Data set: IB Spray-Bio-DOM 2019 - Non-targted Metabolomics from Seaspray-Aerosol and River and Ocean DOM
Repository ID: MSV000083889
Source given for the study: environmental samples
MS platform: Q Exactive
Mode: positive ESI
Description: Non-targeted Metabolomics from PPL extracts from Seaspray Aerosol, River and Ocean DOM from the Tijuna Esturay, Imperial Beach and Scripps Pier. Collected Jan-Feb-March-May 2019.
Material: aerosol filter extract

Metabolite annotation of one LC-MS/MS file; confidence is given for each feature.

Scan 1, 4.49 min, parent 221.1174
87.044 <561>
119.086 <239> = C9H11+
133.101 <320>
161.096 <546> = C11H13O+ (C2H4O2 lost)
163.075 <641> = C10H11O2+ (C3H6O lost)
175.112 <428> = C12H15O+ (CH2O2 lost)
179.107 <732> = C11H15O2+ (C2H2O lost)
203.070 <278>
203.106 <472> = C13H15O2+ (H2O lost)
221.117 <999> = C13H17O3+ precursor
Result: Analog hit: artemisinin | CC1CCC2C(C)C(=O)OC3OC4(C)CCC1C32OO4 | [M+H-2H2O]+ | delta -26.0157 | -C2H2. (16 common, 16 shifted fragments) Ion formula C13H17O3+. Treat the relationship as a lead only.

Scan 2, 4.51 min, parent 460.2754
87.044 <76> = C4H7O2+
89.060 <999> = C4H9O2+
103.039 <41> = C4H7O3+
103.075 <55> = C5H11O2+
117.055 <204> = C5H9O3+
133.086 <730>
177.112 <203> = C8H17O4+
205.107 <89> = C9H17O5+
415.254 <145> = C18H39O10+ (CH3NO lost)
443.248 <77> = C19H39O11+ (NH3 lost)
Result: Likely formula C19H38O11 ([M+NH4]+, ion C19H42NO11+). Class: Carboxylic acids and derivatives. Confidence 0.94.
Chance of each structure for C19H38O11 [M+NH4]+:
  O=COCCOCCOCCOCCOCCOCCOCCOCCOCCO (in silico) 0.18
  O=C(O)CCOCCOCCOCCOCCOCCOCCOCCOCCO 0.12
  other 0.70

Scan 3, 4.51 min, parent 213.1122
93.070 <291> = C7H9+
107.086 <542> = C8H11+
111.044 <319> = C6H7O2+
121.101 <286>
135.081 <287>
149.096 <999> = C10H13O+ (CH2O2 + H2O lost)
153.091 <644> = C9H13O2+ (C2H4O2 lost)
167.107 <780> = C10H15O2+ (CH2O2 lost)
177.091 <538> = C11H13O2+ (2 H2O lost)
195.102 <857> = C11H15O3+ (H2O lost)
Result: Ion formula C11H17O4+; adduct and structure open. Confidence 1.00.

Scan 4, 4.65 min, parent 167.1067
79.054 <189> = C6H7+ (C4H8O2 lost)
84.960 <997>
93.070 <313> = C7H9+ (C3H6O2 lost)
102.970 <253>
107.086 <999> = C8H11+ (C2H4O2 lost)
109.065 <333> = C7H9O+ (C3H6O lost)
121.065 <162> = C8H9O+ (C2H6O lost)
121.101 <481>
149.096 <430> = C10H13O+ (H2O lost)
167.107 <442> = C10H15O2+ precursor
Result: Ion formula C10H15O2+; adduct and structure open. Confidence 1.00.

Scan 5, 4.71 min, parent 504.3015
87.044 <111> = C4H7O2+
89.060 <999> = C4H9O2+
103.075 <48> = C5H11O2+
117.055 <191> = C5H9O3+
133.086 <779>
177.112 <252> = C8H17O4+
182.190 <125> = C12H24N+
205.107 <120> = C9H17O5+
459.280 <84> = C20H43O11+ (CH3NO lost)
487.275 <59> = C21H43O12+ (NH3 lost)
Result: Likely formula C21H42O12 ([M+NH4]+, ion C21H46NO12+). Class: Carboxylic acids and derivatives. Confidence 0.97.
Chance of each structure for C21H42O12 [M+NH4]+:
  O=C(O)CCOCCOCCOCCOCCOCCOCCOCCOCCOCCO 0.15
  COC(=O)COCCOCCOCCOCCOCCOCCOCCOCCOCCO 0.07
  other 0.78

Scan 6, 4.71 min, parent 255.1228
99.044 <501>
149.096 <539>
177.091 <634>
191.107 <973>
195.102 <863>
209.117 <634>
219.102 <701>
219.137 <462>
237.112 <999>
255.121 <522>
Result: No annotation.

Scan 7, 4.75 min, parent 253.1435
99.044 <473> = C5H7O2+
119.086 <426> = C9H11+
175.112 <484> = C12H15O+ (C2H6O3 lost)
189.127 <579> = C13H17O+ (CH2O2 + H2O lost)
193.122 <445> = C12H17O2+ (C2H4O2 lost)
207.138 <437> = C13H19O2+ (CH2O2 lost)
217.123 <780> = C14H17O2+ (2 H2O lost)
235.097 <423>
235.133 <999> = C14H19O3+ (H2O lost)
253.142 <834> = C14H21O4+ precursor
Result: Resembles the [M+H-H2O]+ spectrum of artemisinin (CC1CCC2C(C)C(=O)OC3OC4(C)CCC1C32OO4, m/z 265.1434); the precursor differs by -C. 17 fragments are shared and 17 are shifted. That gives C14H21O4+. The scaffold is a hypothesis.

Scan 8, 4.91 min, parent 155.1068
81.070 <165> = C6H9+ (C3H6O2 lost)
93.070 <92> = C7H9+ (C2H6O2 lost)
95.049 <169> = C6H7O+ (C3H8O lost)
95.086 <358> = C7H11+ (C2H4O2 lost)
97.065 <482> = C6H9O+ (C3H6O lost)
109.065 <179> = C7H9O+ (C2H6O lost)
109.101 <245> = C8H13+ (CH2O2 lost)
113.096 <999> = C7H13O+ (C2H2O lost)
137.096 <112> = C9H13O+ (H2O lost)
155.107 <211> = C9H15O2+ precursor
Result: Ion formula C9H15O2+; adduct and structure open. Possibly formed in the source. Confidence 1.00.

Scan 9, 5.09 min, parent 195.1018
93.070 <170> = C7H9+
107.086 <253> = C8H11+ (C3H4O3 lost)
109.065 <121> = C7H9O+ (C4H6O2 lost)
121.101 <261>
135.081 <346>
135.117 <146>
149.096 <438> = C10H13O+ (CH2O2 lost)
153.091 <118> = C9H13O2+ (C2H2O lost)
177.091 <699> = C11H13O2+ (H2O lost)
195.102 <999> = C11H15O3+ precursor
Result: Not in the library, but it fragments like Terrecyclic Acid (C=C1C(=O)CC2C3CCC(C(=O)O)C12CC3(C)C) offset by -54.0470 = -C4H6. (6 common, 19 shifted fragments) Formula C11H14O3, [M+H]+. The link is tentative.

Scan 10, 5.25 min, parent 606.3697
87.044 <999> = C4H7O2+
89.060 <264> = C4H9O2+
131.070 <40> = C6H11O3+
133.086 <164>
177.112 <49> = C8H17O4+
219.123 <31>
Result: Likely formula C26H52O14 ([M+NH4]+, ion C26H56NO14+). Class: Carboxylic acids and derivatives. Confidence 1.00.
Chance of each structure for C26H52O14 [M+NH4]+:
  CC(=O)OCCOCCOCCOCCOCCOCCOCCOCCOCCOCCOCCOCCO (in silico) 0.23
  other 0.77

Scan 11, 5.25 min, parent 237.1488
135.081 <358>
149.096 <359> = C10H13O+ (C4H8O2 lost)
159.117 <387> = C12H15+ (C2H6O3 lost)
161.096 <435> = C11H13O+ (C3H8O2 lost)
177.091 <460>
177.127 <414> = C12H17O+ (C2H4O2 lost)
191.107 <548> = C12H15O2+ (C2H6O lost)
219.103 <427>
219.138 <999> = C14H19O2+ (H2O lost)
237.148 <779> = C14H21O3+ precursor
Result: Level 3: related to the [M+H-2H2O]+ ion of Dihydroartemisinin, CC1CCC2C(C)C(O)OC3OC4(C)CCC1C32OO4, with -C (-12.0000 Da). 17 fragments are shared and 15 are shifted. Ion formula C14H21O3+. The link is tentative.

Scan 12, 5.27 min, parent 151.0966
81.070 <79>
89.060 <999> = C4H9O2+ (C2H6O2 lost)
93.070 <67>
95.086 <96>
105.070 <170>
107.086 <136>
109.065 <81>
109.101 <59>
123.080 <164>
133.101 <79>
Result: Ion formula C6H15O4+; adduct and structure open. Class: Organooxygen compounds. Possibly formed in the source. Confidence 1.00.

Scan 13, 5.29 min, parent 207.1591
83.086 <58> = C6H11+
89.060 <999> = C4H9O2+
101.096 <135> = C6H13O+
107.070 <30>
133.086 <131>
145.122 <31>
151.097 <84> = C6H15O4+ (C4H8 lost)
Result: Ion formula C10H23O4+; adduct and structure open. Class: Organooxygen compounds. Confidence 1.00.

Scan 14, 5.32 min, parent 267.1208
99.044 <153> = C5H7O2+
107.086 <135> = C8H11+
189.127 <143>
207.100 <514> = C10H16NaO3+ (C2H4O2 lost)
209.117 <270> = C12H17O3+ (H3NaO2 lost)
221.117 <144>
231.138 <198>
249.112 <161>
249.149 <351>
267.121 <999> = C12H20NaO5+ precursor
Result: Ion formula C12H20NaO5+; adduct and structure open. Another ion of the same compound would help confirm this. Confidence 0.93.

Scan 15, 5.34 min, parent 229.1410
81.070 <100> = C6H9+
85.065 <130> = C5H9O+
107.086 <247> = C8H11+
109.101 <701> = C8H13+
119.086 <113> = C9H11+
147.117 <353>
173.117 <222> = C9H17O3+ (CH5NaO lost)
193.122 <292>
211.133 <183>
229.142 <999> = C10H22NaO4+ precursor
Result: Likely formula C10H22O4 ([M+Na]+, ion C10H22NaO4+). Class: Organooxygen compounds. Another ion of the same compound would help confirm this. Confidence 0.91.

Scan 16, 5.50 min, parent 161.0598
79.054 <16> = C6H7+ (C4H2O2 lost)
103.054 <12> = C8H7+ (C2H2O2 lost)
105.034 <69> = C7H5O+ (C3H4O lost)
105.070 <221> = C8H9+ (C2O2 lost)
115.054 <23> = C9H7+ (CH2O2 lost)
117.070 <15> = C9H9+ (CO2 lost)
119.086 <16>
133.065 <154> = C9H9O+ (CO lost)
133.101 <15>
161.060 <999> = C10H9O2+ precursor
Result: Ion formula C10H9O2+; adduct and structure open. Confidence 1.00.

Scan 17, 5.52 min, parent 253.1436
109.065 <651> = C7H9O+
135.080 <348>
147.117 <382> = C11H15+
175.112 <401> = C12H15O+ (C2H6O3 lost)
189.127 <562> = C13H17O+ (CH2O2 + H2O lost)
193.122 <446> = C12H17O2+ (C2H4O2 lost)
207.138 <512> = C13H19O2+ (CH2O2 lost)
217.122 <549> = C14H17O2+ (2 H2O lost)
235.133 <999> = C14H19O3+ (H2O lost)
253.142 <620> = C14H21O4+ precursor
Result: Level 3: related to the [M+H-H2O]+ ion of artemisinin, CC1CCC2C(C)C(=O)OC3OC4(C)CCC1C32OO4, with -C (-12.0000 Da). (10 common, 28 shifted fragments) Ion formula C14H21O4+. The formula is firmer than the structure.

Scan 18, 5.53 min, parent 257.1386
95.086 <945> = C7H11+
97.065 <508> = C6H9O+
123.080 <419>
147.117 <350> = C11H15+
175.112 <444> = C12H15O+ (CH6O4 lost)
179.107 <899> = C11H15O2+ (C2H6O3 lost)
193.122 <999> = C12H17O2+ (CH2O2 + H2O lost)
221.117 <617> = C13H17O3+ (2 H2O lost)
239.128 <639> = C13H19O4+ (H2O lost)
257.138 <433> = C13H21O5+ precursor
Result: Likely formula C13H20O5 ([M+H]+, ion C13H21O5+). Confidence 0.87.

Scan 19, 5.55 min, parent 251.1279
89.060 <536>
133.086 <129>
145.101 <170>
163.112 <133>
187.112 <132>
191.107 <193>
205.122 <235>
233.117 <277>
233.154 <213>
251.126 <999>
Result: No annotation.

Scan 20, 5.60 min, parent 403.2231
102.055 <496> = C4H8NO2+
107.049 <29> = C7H7O+
135.081 <722>
161.096 <102> = C11H13O+
173.096 <122> = C12H13O+
208.133 <25>
375.228 <22>
385.211 <31> = C22H29N2O4+ (H2O lost)
403.223 <999> = C22H31N2O5+ precursor
Result: Likely formula C22H30N2O5 ([M+H]+, ion C22H31N2O5+). Class: Benzene and substituted derivatives. Confidence 0.96.
Chance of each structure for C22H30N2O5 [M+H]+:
  CC(C)(c1ccc(OCC(O)CN)cc1)c1ccc(OCC(O)CNC=O)cc1 (in silico) 0.12
  other 0.88

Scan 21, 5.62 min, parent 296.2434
87.044 <297> = C4H7O2+
89.060 <567> = C4H9O2+
101.096 <103> = C6H13O+
133.086 <243>
145.122 <184> = C8H17O2+
177.113 <89>
195.123 <179> = C8H19O5+
251.186 <999> = C12H27O5+ (C2H7N lost)
278.145 <101>
278.209 <64>
Result: Likely formula C14H30O5 ([M+NH4]+, ion C14H34NO5+). Confidence 0.93.
Chance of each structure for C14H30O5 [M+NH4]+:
  1-[2-[2-[2-(2-ethoxyethoxy)ethoxy]ethoxy]ethoxy]butane, CCCCOCCOCCOCCOCCOCC 0.36
  other 0.64

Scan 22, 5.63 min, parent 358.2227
88.039 <745> = C3H6NO2+
107.086 <104> = C8H11+
135.080 <62>
143.070 <62> = C7H11O3+
153.091 <100> = C9H13O2+
173.081 <70> = C8H13O4+
235.169 <71> = C15H23O2+
296.222 <61> = C17H30NO3+ (CH2O3 lost)
340.212 <192> = C18H30NO5+ (H2O lost)
358.223 <999> = C18H32NO6+ precursor
Result: Likely formula C18H31NO6 ([M+H]+, ion C18H32NO6+). Confidence 0.74.

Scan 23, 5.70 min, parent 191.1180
91.054 <631> = C7H7+
113.071 <527> = C5H9N2O+ (C6H6 lost)
145.101 <27>
191.118 <999> = C11H15N2O+ precursor
Result: Likely formula C11H14N2O ([M+H]+, ion C11H15N2O+). Confidence 0.99.

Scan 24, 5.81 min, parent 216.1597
93.070 <59> = C7H9+
97.065 <59> = C6H9O+
107.086 <79> = C8H11+
135.117 <289> = C10H15+ (CH7NO3 lost)
152.143 <244> = C10H18N+ (CH2O2 + H2O lost)
153.127 <166> = C10H17O+ (CH5NO2 lost)
170.154 <92> = C10H20NO+ (CH2O2 lost)
180.138 <63> = C11H18NO+ (2 H2O lost)
198.149 <999> = C11H20NO2+ (H2O lost)
198.185 <84>
Result: Likely formula C11H21NO3 ([M+H]+, ion C11H22NO3+). Confidence 1.00.
Chance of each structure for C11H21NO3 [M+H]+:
  11-amino-11-oxoundecanoic acid, NC(=O)CCCCCCCCCC(=O)O (in silico) 0.19
  11-amino-2-oxoundecanoic acid, NCCCCCCCCCC(=O)C(=O)O 0.03
  other 0.78

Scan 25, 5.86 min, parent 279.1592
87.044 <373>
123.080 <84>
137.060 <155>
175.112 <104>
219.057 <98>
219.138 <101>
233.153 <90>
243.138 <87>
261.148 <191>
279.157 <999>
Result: Unassigned.

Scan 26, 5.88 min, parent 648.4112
150.091 <110> = C9H12NO+
328.191 <41> = C20H26NO3+
344.222 <69> = C21H30NO3+
346.201 <40> = C20H28NO4+
362.233 <190> = C21H32NO4+
576.369 <186> = C36H50NO5+ (H8O4 lost)
594.379 <999> = C36H52NO6+ (3 H2O lost)
612.390 <344> = C36H54NO7+ (2 H2O lost)
630.401 <447> = C36H56NO8+ (H2O lost)
648.414 <124> = C36H58NO9+ precursor
Result: Best ion formula, uncertain: C36H58NO9+. Confidence 0.73.

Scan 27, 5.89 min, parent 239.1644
95.049 <887> = C6H7O+
107.086 <335> = C8H11+
109.065 <320> = C7H9O+
123.080 <642>
135.080 <702>
179.107 <736> = C11H15O2+ (C3H8O lost)
193.122 <517> = C12H17O2+ (C2H6O lost)
221.118 <648>
221.154 <999> = C14H21O2+ (H2O lost)
239.164 <462> = C14H23O3+ precursor
Result: Likely formula C14H22O3 ([M+H]+, ion C14H23O3+). Confidence 0.87.

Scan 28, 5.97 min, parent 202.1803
81.070 <195> = C6H9+
83.086 <491> = C6H11+
93.070 <235> = C7H9+
97.065 <213> = C6H9O+
107.086 <237> = C8H11+ (C3H13NO2 lost)
111.081 <193> = C7H11O+ (C4H13NO lost)
121.101 <203>
149.133 <999> = C11H17+ (2 H2O + NH3 lost)
167.143 <491> = C11H19O+ (H2O + NH3 lost)
184.170 <202> = C11H22NO+ (H2O lost)
Result: Ion formula C11H24NO2+; adduct and structure open. Confidence 1.00.

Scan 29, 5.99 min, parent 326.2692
115.076 <68> = C6H11O2+
142.123 <999> = C8H16NO+
268.227 <280> = C16H30NO2+ (C3H6O lost)
285.147 <144>
326.269 <644> = C19H36NO3+ precursor
Result: Ion formula C19H36NO3+; adduct and structure open. Confidence 0.96.

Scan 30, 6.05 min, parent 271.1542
95.086 <406> = C7H11+
107.086 <411> = C8H11+
121.101 <386>
147.117 <490> = C11H15+
189.128 <637> = C13H17O+ (CH6O4 lost)
193.123 <496> = C12H17O2+ (C2H6O3 lost)
207.138 <995> = C13H19O2+ (CH2O2 + H2O lost)
217.123 <499> = C14H17O2+ (3 H2O lost)
235.133 <999> = C14H19O3+ (2 H2O lost)
253.144 <594> = C14H21O4+ (H2O lost)
Result: Ion formula C14H23O5+; adduct and structure open. Confidence 1.00.

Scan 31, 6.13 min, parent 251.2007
81.070 <823> = C6H9+
95.086 <999> = C7H11+
107.086 <576> = C8H11+
109.101 <937> = C8H13+
121.101 <544>
123.117 <619> = C9H15+
215.180 <680> = C16H23+ (2 H2O lost)
233.154 <608>
233.190 <776> = C16H25O+ (H2O lost)
251.201 <651> = C16H27O2+ precursor
Result: Ion formula C16H27O2+; adduct and structure open. Confidence 1.00.

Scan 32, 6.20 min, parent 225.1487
99.044 <537> = C5H7O2+
107.086 <413> = C8H11+
121.101 <453>
123.081 <408>
147.117 <412> = C11H15+ (C2H6O3 lost)
149.096 <442> = C10H13O+ (C3H8O2 lost)
161.133 <438> = C12H17+ (CH2O2 + H2O lost)
165.127 <379> = C11H17O+ (C2H4O2 lost)
207.138 <999> = C13H19O2+ (H2O lost)
225.147 <488> = C13H21O3+ precursor
Result: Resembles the [M+H]+ spectrum of 7-methylidene-10-oxo-4-propan-2-ylundec-5-enoic acid (C=C(C=CC(CCC(=O)O)C(C)C)CCC(C)=O, m/z 253.1798); the precursor differs by -C2H4. (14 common, 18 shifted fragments) Ion C13H21O3+, neutral C13H20O3. Treat the relationship as a lead only.

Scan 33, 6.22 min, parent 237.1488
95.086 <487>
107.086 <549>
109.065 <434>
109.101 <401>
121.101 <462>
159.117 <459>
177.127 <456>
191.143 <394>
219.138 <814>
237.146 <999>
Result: No confident match or formula.

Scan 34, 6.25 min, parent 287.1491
81.070 <169> = C6H9+
83.086 <510> = C6H11+
97.101 <801> = C7H13+
107.086 <279> = C8H11+
111.081 <254> = C7H11O+
125.096 <999> = C8H13O+
175.097 <222> = C8H15O4+
189.112 <684> = C9H17O4+ (C5H6O2 lost)
227.127 <171> = C12H19O4+ (C2H4O2 lost)
287.150 <598> = C14H23O6+ precursor
Result: Ion formula C14H23O6+; adduct and structure open. Confidence 0.99.

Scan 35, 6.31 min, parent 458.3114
137.096 <529> = C9H13O+
182.154 <144> = C11H20NO+
224.165 <342> = C13H22NO2+
242.175 <793> = C13H24NO3+
318.243 <155>
336.254 <166> = C20H34NO3+
396.275 <999> = C22H38NO5+ (C2H6O2 lost)
414.285 <101> = C22H40NO6+ (C2H4O lost)
440.301 <370> = C24H42NO6+ (H2O lost)
458.312 <350> = C24H44NO7+ precursor
Result: Ion formula C24H44NO7+; adduct and structure open. Confidence 0.94.

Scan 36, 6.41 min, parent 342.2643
81.070 <92> = C6H9+
84.081 <50> = C5H10N+
95.086 <21> = C7H11+
121.101 <13>
123.117 <233> = C9H15+
140.143 <131> = C9H18N+
154.123 <19> = C9H16NO+
203.128 <19> = C10H19O4+
289.180 <11>
342.264 <999> = C19H36NO4+ precursor
Result: Ion formula C19H36NO4+; adduct and structure open. Class: Fatty Acyls. Confidence 1.00.

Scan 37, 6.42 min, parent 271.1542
81.070 <302> = C6H9+
93.070 <261> = C7H9+
95.086 <999> = C7H11+
109.101 <403> = C8H13+
123.080 <295>
189.127 <293> = C13H17O+ (CH6O4 lost)
207.138 <416> = C13H19O2+ (CH2O2 + H2O lost)
217.122 <269> = C14H17O2+ (3 H2O lost)
235.133 <528> = C14H19O3+ (2 H2O lost)
271.155 <280> = C14H23O5+ precursor
Result: Ion formula C14H23O5+; adduct and structure open. Confidence 0.99.

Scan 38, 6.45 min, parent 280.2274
101.060 <122> = C5H9O2+
110.097 <251> = C7H12N+
122.097 <116> = C8H12N+
177.128 <73> = C12H17O+
191.143 <79> = C13H19O+ (C4H11NO lost)
230.191 <117> = C16H24N+ (CH6O2 lost)
238.216 <39>
248.201 <999> = C16H26NO+ (CH4O lost)
262.151 <42>
280.227 <749> = C17H30NO2+ precursor
Result: Ion formula C17H30NO2+; adduct and structure open. Confidence 0.99.
